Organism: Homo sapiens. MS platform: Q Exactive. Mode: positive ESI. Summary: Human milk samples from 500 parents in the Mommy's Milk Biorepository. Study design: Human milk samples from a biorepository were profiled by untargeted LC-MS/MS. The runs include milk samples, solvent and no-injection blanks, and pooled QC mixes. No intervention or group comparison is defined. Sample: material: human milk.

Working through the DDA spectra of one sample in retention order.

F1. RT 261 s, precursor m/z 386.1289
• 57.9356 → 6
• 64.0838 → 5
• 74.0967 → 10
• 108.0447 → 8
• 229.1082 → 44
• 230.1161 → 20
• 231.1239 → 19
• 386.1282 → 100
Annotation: C18H20N5O3S+; most likely C18H19N5O3S as [M+H]+. No structure assigned. Class: Benzene and substituted derivatives. (p = 0.95).
Peak assignments: 386.1282 C18H20N5O3S+ (precursor); 231.1239 C12H15N4O+; 230.1161 C12H14N4O+•; 229.1082 C12H13N4O+; 108.0447 C6H6NO+; 74.0967 C4H12N+
Structure candidates for C18H19N5O3S [M+H]+, most likely first: 0.11 Nc1ccc(S(=O)(=O)Nc2nc3ccccc3nc2N2CCOCC2)cc1; 0.89 other

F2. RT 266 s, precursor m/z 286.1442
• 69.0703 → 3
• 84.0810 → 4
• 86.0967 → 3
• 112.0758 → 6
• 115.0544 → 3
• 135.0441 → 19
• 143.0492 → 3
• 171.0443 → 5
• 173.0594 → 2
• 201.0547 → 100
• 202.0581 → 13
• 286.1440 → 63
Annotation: [M+H]+, C17H19NO3, O=C(C=CC=Cc1ccc2c(c1)OCO2)N1CCCCC1, Piperine [level 2]. Compound class: Alkaloids and derivatives.
Peak assignments: 286.1440 C17H20NO3+ (precursor); 201.0547 C12H9O3+ (piece *C(=O)C=CC=Cc1ccc2c(c1)OCO2); 173.0594 C11H9O2+ (piece *C=CC=Cc1ccc2c(c1)OCO2); 171.0443 C11H7O2+; 143.0492 C10H7O+; 135.0441 C8H7O2+; 115.0544 C9H7+; 112.0758 C6H10NO+ (piece *C(=O)N1CCCCC1); 86.0967 C5H12N+ (piece *N1CCCCC1); 84.0810 C5H10N+ tetrahydropyridinium (piperidine type)

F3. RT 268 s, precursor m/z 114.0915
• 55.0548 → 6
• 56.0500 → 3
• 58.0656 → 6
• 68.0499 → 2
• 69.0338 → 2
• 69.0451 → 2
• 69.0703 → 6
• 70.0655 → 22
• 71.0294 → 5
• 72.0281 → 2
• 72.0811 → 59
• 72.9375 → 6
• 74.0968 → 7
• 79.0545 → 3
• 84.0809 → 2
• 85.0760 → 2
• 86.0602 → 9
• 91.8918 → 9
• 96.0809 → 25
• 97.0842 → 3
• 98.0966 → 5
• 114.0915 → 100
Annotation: Ion formula C6H12NO+; adduct and structure open. (p = 1.00).
Peak assignments: 114.0915 C6H12NO+ (precursor); 96.0809 C6H10N+ (loss of H2O); 86.0602 C4H8NO+ (loss of C2H4); 79.0545 C6H7+ (loss of H2O + NH3); 72.0811 C4H10N+ (loss of C2H2O); 70.0655 C4H8N+ (loss of C2H4O); 69.0703 C5H9+ (loss of CH3NO); 58.0656 C3H8N+ (loss of C3H4O); 56.0500 C3H6N+ (loss of C3H6O); 55.0548 C4H7+ (loss of C2H5NO)

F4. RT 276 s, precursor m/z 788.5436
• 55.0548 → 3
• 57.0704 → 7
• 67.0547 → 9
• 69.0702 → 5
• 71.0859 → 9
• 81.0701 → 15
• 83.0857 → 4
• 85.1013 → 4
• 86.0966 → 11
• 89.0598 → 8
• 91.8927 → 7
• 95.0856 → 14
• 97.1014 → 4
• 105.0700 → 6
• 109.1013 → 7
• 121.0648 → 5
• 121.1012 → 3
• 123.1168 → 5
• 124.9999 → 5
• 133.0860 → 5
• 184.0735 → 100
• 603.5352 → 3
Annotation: C42H79NO10P+; most likely C42H78NO10P as [M+H]+. No structure assigned. Class: Glycerophospholipids. (p = 0.94).
Peak assignments: 184.0735 C5H15NO4P+; 124.9999 C2H6O4P+; 123.1168 C9H15+; 121.0648 C8H9O+; 109.1013 C8H13+; 105.0700 C8H9+; 97.1014 C7H13+; 95.0856 C7H11+; 86.0966 C5H12N+; 85.1013 C6H13+; 81.0701 C6H9+; 71.0859 C5H11+; 69.0702 C5H9+; 67.0547 C5H7+; 57.0704 C4H9+

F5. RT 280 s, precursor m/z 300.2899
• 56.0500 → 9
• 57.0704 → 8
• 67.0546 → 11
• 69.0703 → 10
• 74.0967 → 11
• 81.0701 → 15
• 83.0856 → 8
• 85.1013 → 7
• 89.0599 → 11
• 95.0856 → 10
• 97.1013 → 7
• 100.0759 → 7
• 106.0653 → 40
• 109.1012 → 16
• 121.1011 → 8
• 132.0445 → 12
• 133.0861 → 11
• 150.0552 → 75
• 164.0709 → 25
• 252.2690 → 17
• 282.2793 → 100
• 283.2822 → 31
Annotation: C18H38NO2+; most likely C18H37NO2 as [M+H]+. No structure assigned. (p = 0.93).
Peak assignments: 282.2793 C18H36NO+ (loss of H2O); 252.2690 C17H34N+ (loss of CH4O2); 121.1011 C9H13+; 109.1012 C8H13+; 100.0759 C5H10NO+; 97.1013 C7H13+; 95.0856 C7H11+; 85.1013 C6H13+; 83.0856 C6H11+; 81.0701 C6H9+; 74.0967 C4H12N+; 69.0703 C5H9+; 67.0546 C5H7+; 57.0704 C4H9+; 56.0500 C3H6N+

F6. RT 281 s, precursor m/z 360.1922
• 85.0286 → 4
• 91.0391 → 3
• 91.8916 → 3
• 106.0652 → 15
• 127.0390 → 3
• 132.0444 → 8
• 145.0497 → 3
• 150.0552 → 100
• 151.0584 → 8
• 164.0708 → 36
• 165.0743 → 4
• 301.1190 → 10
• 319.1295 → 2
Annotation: C19H26N3O4+; most likely C19H22N2O4 as [M+NH4]+. No structure assigned. Class: Benzene and substituted derivatives. (p = 0.98).
Peak assignments: 301.1190 C16H17N2O4+ (loss of C3H9N); 164.0708 C9H10NO2+; 150.0552 C8H8NO2+; 132.0444 C8H6NO+; 106.0652 C7H8N+; 85.0286 C4H5O2+
Structure candidates for C19H22N2O4 [M+NH4]+, most likely first: 0.21 COC(=O)Nc1ccc(Cc2ccc(NC(=O)OC(C)C)cc2)cc1 (in silico); 0.05 CCCOC(=O)Nc1ccc(Cc2ccc(NC(=O)OC)cc2)cc1; 0.74 other

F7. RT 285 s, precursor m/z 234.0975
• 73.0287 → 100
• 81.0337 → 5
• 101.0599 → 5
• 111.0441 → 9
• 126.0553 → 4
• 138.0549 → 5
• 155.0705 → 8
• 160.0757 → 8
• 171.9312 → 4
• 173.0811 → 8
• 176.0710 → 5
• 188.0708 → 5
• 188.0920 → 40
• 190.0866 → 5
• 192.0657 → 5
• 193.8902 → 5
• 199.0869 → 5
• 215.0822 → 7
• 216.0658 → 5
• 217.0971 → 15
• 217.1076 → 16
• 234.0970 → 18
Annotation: Ion formula C9H16NO6+; adduct and structure open. (p = 0.97).
Peak assignments: 234.0970 C9H16NO6+ (precursor); 188.0920 C8H14NO4+ (loss of CH2O2); 173.0811 C8H13O4+ (loss of CH3NO2); 155.0705 C8H11O3+ (loss of CH5NO3); 138.0549 C7H8NO2+ (loss of C2H8O4); 126.0553 C6H8NO2+; 111.0441 C6H7O2+; 101.0599 C5H9O2+; 81.0337 C5H5O+; 73.0287 C3H5O2+
Structure candidates for C9H15NO6 [M+H]+, most likely first: 0.16 2-[bis(2-formyloxyethyl)amino]ethyl formate, O=COCCN(CCOC=O)CCOC=O; 0.04 2-[(1-carboxy-2-methylpropyl)amino]butanedioic acid, CC(C)C(NC(CC(=O)O)C(=O)O)C(=O)O; 0.03 2-[[(1S)-1-carboxyethyl]amino]hexanedioic acid, CC(NC(CCCC(=O)O)C(=O)O)C(=O)O; 0.77 other

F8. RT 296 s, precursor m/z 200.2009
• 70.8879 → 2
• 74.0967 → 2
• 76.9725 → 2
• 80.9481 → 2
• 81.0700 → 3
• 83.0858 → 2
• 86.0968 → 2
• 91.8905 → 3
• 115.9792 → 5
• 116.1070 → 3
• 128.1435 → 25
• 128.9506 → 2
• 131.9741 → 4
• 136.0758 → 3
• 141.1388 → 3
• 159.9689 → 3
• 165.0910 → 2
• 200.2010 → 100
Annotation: Ion formula C12H26NO+; adduct and structure open. (p = 0.98).
Peak assignments: 200.2010 C12H26NO+ (precursor); 128.1435 C8H18N+ (loss of C4H8O); 116.1070 C6H14NO+ (loss of C6H12); 86.0968 C5H12N+; 83.0858 C6H11+; 81.0700 C6H9+; 74.0967 C4H12N+

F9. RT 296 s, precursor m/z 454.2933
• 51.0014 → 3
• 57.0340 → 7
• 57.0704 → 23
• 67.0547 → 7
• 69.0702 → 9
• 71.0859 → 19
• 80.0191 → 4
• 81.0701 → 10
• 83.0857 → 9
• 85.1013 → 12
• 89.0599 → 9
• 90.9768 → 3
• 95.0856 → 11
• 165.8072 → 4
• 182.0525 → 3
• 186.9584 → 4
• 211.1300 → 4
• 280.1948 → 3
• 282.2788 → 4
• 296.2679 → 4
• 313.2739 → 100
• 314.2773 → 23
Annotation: lysophosphatidylethanolamine; LPE 16:0; C21H44NO7P; [M+H]+.
Peak assignments: 313.2739 C19H37O3+; 95.0856 C7H11+; 89.0599 C4H9O2+; 85.1013 C6H13+; 83.0857 C6H11+; 81.0701 C6H9+; 71.0859 C5H11+; 69.0702 C5H9+; 67.0547 C5H7+; 57.0704 C4H9+; 57.0340 C3H5O+

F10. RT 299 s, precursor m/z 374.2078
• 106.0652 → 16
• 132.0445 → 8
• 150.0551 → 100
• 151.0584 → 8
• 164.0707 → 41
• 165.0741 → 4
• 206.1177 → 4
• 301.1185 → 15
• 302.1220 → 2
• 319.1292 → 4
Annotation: C20H28N3O4+; most likely C20H24N2O4 as [M+NH4]+. No structure assigned. Class: Benzene and substituted derivatives. (p = 0.98).
Peak assignments: 301.1185 C16H17N2O4+ (loss of C4H11N); 164.0707 C9H10NO2+; 150.0551 C8H8NO2+; 132.0445 C8H6NO+; 106.0652 C7H8N+
Structure candidates for C20H24N2O4 [M+NH4]+, most likely first: 0.10 COC(=O)Nc1ccc(Cc2ccc(NC(=O)OC(C)(C)C)cc2)cc1 (in silico); 0.05 CCCCOC(=O)Nc1ccc(Cc2ccc(NC(=O)OC)cc2)cc1; 0.85 other

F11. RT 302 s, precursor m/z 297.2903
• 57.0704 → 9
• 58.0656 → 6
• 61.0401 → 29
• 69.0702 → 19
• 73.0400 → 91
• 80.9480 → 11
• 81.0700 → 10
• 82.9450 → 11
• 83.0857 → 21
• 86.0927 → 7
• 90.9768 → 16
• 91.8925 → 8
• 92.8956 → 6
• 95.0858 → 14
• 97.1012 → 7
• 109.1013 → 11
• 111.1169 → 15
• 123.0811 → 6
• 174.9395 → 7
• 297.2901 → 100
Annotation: C18H37N2O+; most likely C18H36N2O as [M+H]+. No structure assigned. (p = 0.92).
Peak assignments: 297.2901 C18H37N2O+ (precursor); 123.0811 C8H11O+; 111.1169 C8H15+; 109.1013 C8H13+; 97.1012 C7H13+; 95.0858 C7H11+; 83.0857 C6H11+; 81.0700 C6H9+; 73.0400 C2H5N2O+; 69.0702 C5H9+; 58.0656 C3H8N+; 57.0704 C4H9+
Structure candidates for C18H36N2O [M+H]+, most likely first: 0.27 [(Z)-heptadec-8-enyl]urea, CCCCCCCCC=CCCCCCCCNC(N)=O; 0.73 other

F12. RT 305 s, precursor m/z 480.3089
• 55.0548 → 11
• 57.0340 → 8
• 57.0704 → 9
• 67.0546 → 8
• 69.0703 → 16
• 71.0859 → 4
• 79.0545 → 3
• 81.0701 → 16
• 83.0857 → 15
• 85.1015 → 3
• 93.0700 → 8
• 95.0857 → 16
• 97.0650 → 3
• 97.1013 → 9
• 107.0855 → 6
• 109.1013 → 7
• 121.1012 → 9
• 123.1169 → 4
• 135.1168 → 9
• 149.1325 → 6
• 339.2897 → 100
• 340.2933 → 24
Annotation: Level 3: LPE 18:1 | C23H46NO7P | [M+H]+.
Peak assignments: 339.2897 C21H39O3+; 149.1325 C11H17+; 135.1168 C10H15+; 121.1012 C9H13+; 109.1013 C8H13+; 107.0855 C8H11+; 97.1013 C7H13+; 95.0857 C7H11+; 93.0700 C7H9+; 83.0857 C6H11+; 81.0701 C6H9+; 71.0859 C5H11+; 69.0703 C5H9+; 67.0546 C5H7+; 57.0704 C4H9+; 57.0340 C3H5O+; 55.0548 C4H7+

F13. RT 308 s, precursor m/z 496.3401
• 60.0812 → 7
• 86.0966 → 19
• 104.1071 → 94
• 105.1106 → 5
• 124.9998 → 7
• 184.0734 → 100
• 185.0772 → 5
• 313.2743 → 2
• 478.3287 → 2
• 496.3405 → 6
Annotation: lysophosphatidylcholine; LPC 16:0; C24H50NO7P; [M+H]+.
Peak assignments: 496.3405 C24H51NO7P+ (precursor); 184.0734 C5H15NO4P+; 124.9998 C2H6O4P+; 104.1071 C5H14NO+; 86.0966 C5H12N+; 60.0812 C3H10N+

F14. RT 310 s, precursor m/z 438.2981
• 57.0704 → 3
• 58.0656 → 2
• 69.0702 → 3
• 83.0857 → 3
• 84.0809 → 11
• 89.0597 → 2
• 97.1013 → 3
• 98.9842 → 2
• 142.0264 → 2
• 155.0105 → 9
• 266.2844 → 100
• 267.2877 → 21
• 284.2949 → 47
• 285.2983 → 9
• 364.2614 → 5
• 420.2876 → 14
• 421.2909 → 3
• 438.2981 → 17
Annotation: C21H44NO6P, seen as [M+H]+: LPE O-16:1. Compound class: ether lysophosphatidylethanolamine.
Peak assignments: 438.2981 C21H45NO6P+ (precursor); 420.2876 C21H43NO5P+ (loss of H2O); 364.2614 C18H39NO4P+ (loss of C3H6O2); 284.2949 C18H38NO+; 266.2844 C18H36N+; 155.0105 C3H8O5P+; 142.0264 C2H9NO4P+; 98.9842 H4O4P+; 97.1013 C7H13+; 84.0809 C5H10N+; 83.0857 C6H11+

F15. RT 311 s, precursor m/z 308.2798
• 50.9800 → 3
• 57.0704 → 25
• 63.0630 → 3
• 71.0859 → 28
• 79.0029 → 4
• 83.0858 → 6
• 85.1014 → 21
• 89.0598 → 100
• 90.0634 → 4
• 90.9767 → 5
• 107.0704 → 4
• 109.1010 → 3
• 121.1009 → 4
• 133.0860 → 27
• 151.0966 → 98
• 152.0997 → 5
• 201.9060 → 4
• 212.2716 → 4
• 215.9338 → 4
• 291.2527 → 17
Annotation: C16H38NO4+; most likely C16H34O4 as [M+NH4]+. No structure assigned. Class: Organooxygen compounds. (p = 0.98).
Peak assignments: 291.2527 C16H35O4+ (loss of NH3); 151.0966 C6H15O4+; 121.1009 C9H13+; 107.0704 C4H11O3+; 85.1014 C6H13+; 83.0858 C6H11+; 71.0859 C5H11+; 57.0704 C4H9+
Structure candidates for C16H34O4 [M+NH4]+, most likely first: 0.49 2-[2-(2-decoxyethoxy)ethoxy]ethanol, CCCCCCCCCCOCCOCCOCCO; 0.14 2-[2-[2-(8-methylnonoxy)ethoxy]ethoxy]ethanol, CC(C)CCCCCCCOCCOCCOCCO; 0.06 2-[2-[2-(3-methylnonoxy)ethoxy]ethoxy]ethanol, CCCCCCC(C)CCOCCOCCOCCO; 0.04 2-[2-[2-(7-methylnonoxy)ethoxy]ethoxy]ethanol, CCC(C)CCCCCCOCCOCCOCCO; 0.27 other

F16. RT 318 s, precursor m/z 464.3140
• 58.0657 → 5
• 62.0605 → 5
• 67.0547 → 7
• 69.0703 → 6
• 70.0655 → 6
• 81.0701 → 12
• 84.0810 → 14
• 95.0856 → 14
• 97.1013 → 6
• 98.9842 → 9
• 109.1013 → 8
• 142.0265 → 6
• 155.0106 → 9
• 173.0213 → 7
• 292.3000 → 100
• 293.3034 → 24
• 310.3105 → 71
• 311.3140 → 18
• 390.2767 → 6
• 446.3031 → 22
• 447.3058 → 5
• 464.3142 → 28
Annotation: C23H47NO6P+; most likely C23H46NO6P as [M+H]+. No structure assigned. Class: Glycerophospholipids. (p = 0.97).
Peak assignments: 464.3142 C23H47NO6P+ (precursor); 446.3031 C23H45NO5P+ (loss of H2O); 390.2767 C20H41NO4P+ (loss of C3H6O2); 310.3105 C20H40NO+; 292.3000 C20H38N+; 173.0213 C3H10O6P+; 155.0106 C3H8O5P+; 142.0265 C2H9NO4P+; 109.1013 C8H13+; 98.9842 H4O4P+; 97.1013 C7H13+; 95.0856 C7H11+; 84.0810 C5H10N+; 81.0701 C6H9+; 70.0655 C4H8N+; 69.0703 C5H9+; 67.0547 C5H7+; 62.0605 C2H8NO+; 58.0657 C3H8N+
Structure candidates for C23H46NO6P [M+H]+, most likely first: 0.13 CCCCCC=CCC=CCCCCCCCCNCCOP(=O)(O)OCC(O)CO (in silico); 0.87 other

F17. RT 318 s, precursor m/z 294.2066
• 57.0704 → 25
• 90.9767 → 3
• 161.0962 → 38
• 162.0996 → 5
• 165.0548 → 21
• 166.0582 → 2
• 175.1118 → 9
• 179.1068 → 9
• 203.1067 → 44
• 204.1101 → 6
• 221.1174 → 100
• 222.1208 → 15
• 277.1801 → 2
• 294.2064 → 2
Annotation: Ion formula C17H28NO3+; adduct and structure open. Class: Benzene and substituted derivatives. (p = 1.00).
Peak assignments: 294.2064 C17H28NO3+ (precursor); 221.1174 C13H17O3+ (loss of C4H11N); 179.1068 C11H15O2+; 175.1118 C12H15O+; 165.0548 C9H9O3+; 161.0962 C11H13O+; 57.0704 C4H9+

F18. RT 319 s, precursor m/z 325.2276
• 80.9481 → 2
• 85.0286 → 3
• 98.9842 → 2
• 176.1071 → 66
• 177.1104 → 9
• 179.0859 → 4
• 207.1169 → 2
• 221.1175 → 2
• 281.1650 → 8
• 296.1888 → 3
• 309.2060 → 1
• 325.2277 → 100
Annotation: Ion formula C21H29N2O+; adduct and structure open. Class: Benzene and substituted derivatives. (p = 1.00).
Peak assignments: 325.2277 C21H29N2O+ (precursor); 281.1650 C18H21N2O+ (loss of C3H8); 179.0859 C14H11+; 176.1071 C11H14NO+

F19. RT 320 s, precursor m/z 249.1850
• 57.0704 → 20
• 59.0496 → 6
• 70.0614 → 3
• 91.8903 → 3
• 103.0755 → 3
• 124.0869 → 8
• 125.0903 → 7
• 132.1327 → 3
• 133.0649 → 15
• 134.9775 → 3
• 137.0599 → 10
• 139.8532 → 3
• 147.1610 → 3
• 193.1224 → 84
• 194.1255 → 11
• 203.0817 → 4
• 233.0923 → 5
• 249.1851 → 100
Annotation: C16H25O2+; most likely C16H24O2 as [M+H]+. No structure assigned. (p = 0.96).
Peak assignments: 249.1851 C16H25O2+ (precursor); 193.1224 C12H17O2+ (loss of C4H8); 137.0599 C8H9O2+; 133.0649 C9H9O+; 59.0496 C3H7O+; 57.0704 C4H9+
Structure candidates for C16H24O2 [M+H]+, most likely first: 0.42 3',5'-Bis(tert-butyl)-4'-hydroxyacetophenone, CC(=O)c1cc(C(C)(C)C)c(O)c(C(C)(C)C)c1; 0.03 1-(3,5-dibutyl-4-hydroxyphenyl)ethanone, CCCCc1cc(C(C)=O)cc(CCCC)c1O; 0.55 other

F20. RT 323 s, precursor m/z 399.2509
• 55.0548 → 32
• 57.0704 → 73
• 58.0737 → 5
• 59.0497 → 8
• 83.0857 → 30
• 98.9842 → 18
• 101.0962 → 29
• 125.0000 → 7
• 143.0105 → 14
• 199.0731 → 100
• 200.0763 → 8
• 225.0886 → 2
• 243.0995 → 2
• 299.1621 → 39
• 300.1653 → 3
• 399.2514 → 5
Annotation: C18H39O7P, seen as [M+H]+; assigned to Tri(butoxyethyl)phosphate, CCCCOCCOP(=O)(OCCOCCCC)OCCOCCCC. Class: Organic phosphoric acids and derivatives. (p = 0.97).
Peak assignments: 399.2514 C18H40O7P+ (precursor); 299.1621 C12H28O6P+ (piece *OP(=O)(OCCOCCCC)OCCOCCCC); 199.0731 C6H16O5P+; 143.0105 C2H8O5P+; 125.0000 C2H6O4P+; 101.0962 C6H13O+ (piece *CCOCCCC); 98.9842 H4O4P+; 83.0857 C6H11+; 59.0497 C3H7O+; 57.0704 C4H9+ (piece *CCCC); 55.0548 C4H7+
Structure candidates for C18H39O7P [M+H]+, most likely first: 0.97 Tri(butoxyethyl)phosphate, CCCCOCCOP(=O)(OCCOCCCC)OCCOCCCC; 0.03 other

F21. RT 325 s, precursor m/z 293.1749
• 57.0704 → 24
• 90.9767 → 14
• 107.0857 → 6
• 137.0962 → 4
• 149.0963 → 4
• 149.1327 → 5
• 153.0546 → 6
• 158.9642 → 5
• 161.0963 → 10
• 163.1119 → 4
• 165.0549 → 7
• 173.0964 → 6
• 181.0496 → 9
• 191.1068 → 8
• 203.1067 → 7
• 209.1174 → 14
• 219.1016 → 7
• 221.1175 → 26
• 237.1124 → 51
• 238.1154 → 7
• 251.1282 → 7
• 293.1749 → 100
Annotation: C17H25O4+; most likely C17H24O4 as [M+H]+. No structure assigned. (p = 0.96).
Peak assignments: 293.1749 C17H25O4+ (precursor); 251.1282 C14H19O4+ (loss of C3H6); 237.1124 C13H17O4+ (loss of C4H8); 221.1175 C13H17O3+ (loss of C4H8O); 219.1016 C13H15O3+ (loss of C4H10O); 209.1174 C12H17O3+ (loss of C5H8O); 203.1067 C13H15O2+ (loss of C4H10O2); 191.1068 C12H15O2+; 181.0496 C9H9O4+; 173.0964 C12H13O+; 165.0549 C9H9O3+; 163.1119 C11H15O+; 161.0963 C11H13O+; 153.0546 C8H9O3+; 149.1327 C11H17+; 149.0963 C10H13O+; 137.0962 C9H13O+; 107.0857 C8H11+; 57.0704 C4H9+

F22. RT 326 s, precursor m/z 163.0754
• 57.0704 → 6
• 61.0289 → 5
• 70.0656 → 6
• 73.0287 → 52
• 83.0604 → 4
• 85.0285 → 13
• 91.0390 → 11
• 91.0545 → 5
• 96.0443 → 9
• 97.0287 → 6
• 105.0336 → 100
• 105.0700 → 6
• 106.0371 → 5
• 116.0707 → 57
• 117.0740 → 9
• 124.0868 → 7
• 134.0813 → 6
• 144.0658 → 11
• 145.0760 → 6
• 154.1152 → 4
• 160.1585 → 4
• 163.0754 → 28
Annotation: Ion formula C10H11O2+; adduct and structure open. May be an in-source fragment. (p = 0.98).
Peak assignments: 163.0754 C10H11O2+ (precursor); 105.0700 C8H9+ (loss of C2H2O2); 105.0336 C7H5O+ (loss of C3H6O); 97.0287 C5H5O2+ (loss of C5H6); 91.0545 C7H7+ (loss of C3H4O2); 85.0285 C4H5O2+ (loss of C6H6); 73.0287 C3H5O2+ (loss of C7H6); 61.0289 C2H5O2+

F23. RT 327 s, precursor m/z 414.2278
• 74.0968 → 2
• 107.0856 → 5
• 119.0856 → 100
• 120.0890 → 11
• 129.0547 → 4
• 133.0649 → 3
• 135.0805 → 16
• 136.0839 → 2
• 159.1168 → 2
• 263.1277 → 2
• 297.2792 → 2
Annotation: Ion formula C24H32NO5+; adduct and structure open. (p = 0.96).
Peak assignments: 135.0805 C9H11O+; 119.0856 C9H11+; 107.0856 C8H11+

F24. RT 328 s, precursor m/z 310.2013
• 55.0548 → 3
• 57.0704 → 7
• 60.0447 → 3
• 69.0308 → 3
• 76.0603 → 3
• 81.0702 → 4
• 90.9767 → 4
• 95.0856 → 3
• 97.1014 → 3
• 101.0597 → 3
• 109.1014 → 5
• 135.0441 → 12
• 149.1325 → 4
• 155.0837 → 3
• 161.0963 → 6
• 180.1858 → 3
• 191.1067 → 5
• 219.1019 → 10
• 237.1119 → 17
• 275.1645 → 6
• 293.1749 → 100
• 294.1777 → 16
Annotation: C17H28NO4+; most likely C17H24O4 as [M+NH4]+. No structure assigned. (p = 0.95).
Peak assignments: 293.1749 C17H25O4+ (loss of NH3); 275.1645 C17H23O3+ (loss of H2O + NH3); 237.1119 C13H17O4+ (loss of C4H11N); 191.1067 C12H15O2+; 161.0963 C11H13O+; 135.0441 C8H7O2+; 109.1014 C8H13+; 81.0702 C6H9+; 57.0704 C4H9+

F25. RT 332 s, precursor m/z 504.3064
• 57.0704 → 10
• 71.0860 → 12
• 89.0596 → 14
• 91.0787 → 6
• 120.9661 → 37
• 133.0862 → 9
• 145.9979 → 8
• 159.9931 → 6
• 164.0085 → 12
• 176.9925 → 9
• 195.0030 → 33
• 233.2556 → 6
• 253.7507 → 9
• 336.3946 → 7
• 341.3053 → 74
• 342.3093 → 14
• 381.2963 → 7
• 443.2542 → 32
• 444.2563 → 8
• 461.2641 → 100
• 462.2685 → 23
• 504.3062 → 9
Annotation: Lipid LPE 18:0 (C23H48NO7P, [M+Na]+); chains and positions are not fixed. (p = 0.92).
Peak assignments: 504.3062 C23H48NNaO7P+ (precursor); 461.2641 C21H43NaO7P+ (loss of C2H5N); 443.2542 C21H41NaO6P+ (loss of C2H7NO); 341.3053 C21H41O3+; 195.0030 C3H9NaO6P+; 176.9925 C3H7NaO5P+; 164.0085 C2H8NNaO4P+; 145.9979 C2H6NNaO3P+; 133.0862 C6H13O3+; 89.0596 C4H9O2+; 71.0860 C5H11+; 57.0704 C4H9+
